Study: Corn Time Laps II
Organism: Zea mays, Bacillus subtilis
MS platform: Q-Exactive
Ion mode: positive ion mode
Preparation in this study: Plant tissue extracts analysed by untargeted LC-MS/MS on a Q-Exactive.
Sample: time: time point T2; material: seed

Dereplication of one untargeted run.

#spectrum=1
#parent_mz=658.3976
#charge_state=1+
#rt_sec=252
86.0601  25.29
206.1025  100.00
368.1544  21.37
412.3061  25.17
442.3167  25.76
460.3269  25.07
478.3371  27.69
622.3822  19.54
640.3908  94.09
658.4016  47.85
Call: C34H62NO7P2+ fits the precursor and fragments; [M+H]+ of C34H61NO7P2. Structure not assigned.
Annotated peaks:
- m/z 86.0601 C4H8NO+
- m/z 368.1544 C18H28NO3P2+
- m/z 622.3822 C34H58NO5P2+ (2 H2O lost)
- m/z 640.3908 C34H60NO6P2+ (H2O lost)
- m/z 658.4016 C34H62NO7P2+ (precursor)

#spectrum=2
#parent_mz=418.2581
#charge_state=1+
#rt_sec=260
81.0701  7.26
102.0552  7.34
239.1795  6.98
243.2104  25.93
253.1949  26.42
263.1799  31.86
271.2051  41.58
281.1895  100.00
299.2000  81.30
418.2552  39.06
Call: Ion formula C24H36NO5+; adduct and structure open.
Annotated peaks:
- m/z 81.0701 C6H9+
- m/z 102.0552 C4H8NO2+
- m/z 239.1795 C18H23+
- m/z 243.2104 C18H27+
- m/z 253.1949 C19H25+
- m/z 271.2051 C19H27O+
- m/z 281.1895 C20H25O+
- m/z 299.2000 C20H27O2+
- m/z 418.2552 C24H36NO5+ (precursor)

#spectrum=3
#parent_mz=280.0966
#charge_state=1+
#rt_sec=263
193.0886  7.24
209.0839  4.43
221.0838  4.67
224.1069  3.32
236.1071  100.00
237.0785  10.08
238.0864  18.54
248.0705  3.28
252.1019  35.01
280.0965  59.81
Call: Ion formula probably C17H14NO3+.
Annotated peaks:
- m/z 236.1071 C16H14NO+ (CO2 lost)
- m/z 237.0785 C15H11NO2+•
- m/z 238.0864 C15H12NO2+ (C2H2O lost)
- m/z 252.1019 C16H14NO2+ (CO lost)
- m/z 280.0965 C17H14NO3+ (precursor)

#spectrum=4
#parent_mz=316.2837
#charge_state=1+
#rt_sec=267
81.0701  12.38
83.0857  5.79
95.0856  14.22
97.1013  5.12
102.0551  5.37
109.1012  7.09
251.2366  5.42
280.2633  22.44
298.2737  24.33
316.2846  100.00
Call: Ion formula C18H38NO3+; adduct and structure open.
Annotated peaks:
- m/z 81.0701 C6H9+
- m/z 83.0857 C6H11+
- m/z 95.0856 C7H11+
- m/z 97.1013 C7H13+
- m/z 102.0551 C4H8NO2+
- m/z 109.1012 C8H13+
- m/z 251.2366 C17H31O+ (CH7NO2 lost)
- m/z 280.2633 C18H34NO+ (2 H2O lost)
- m/z 298.2737 C18H36NO2+ (H2O lost)
- m/z 316.2846 C18H38NO3+ (precursor)

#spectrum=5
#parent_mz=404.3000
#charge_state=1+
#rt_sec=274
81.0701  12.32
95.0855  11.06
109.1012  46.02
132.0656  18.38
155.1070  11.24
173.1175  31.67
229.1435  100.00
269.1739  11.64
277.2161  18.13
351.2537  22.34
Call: Ion C21H42NO6+, likely [M+NH4]+ of C21H38O6; structure open.
Annotated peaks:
- m/z 81.0701 C6H9+
- m/z 95.0855 C7H11+
- m/z 109.1012 C8H13+
- m/z 155.1070 C9H15O2+
- m/z 173.1175 C9H17O3+
- m/z 229.1435 C12H21O4+
- m/z 277.2161 C18H29O2+
- m/z 351.2537 C21H35O4+ (2 H2O + NH3 lost)
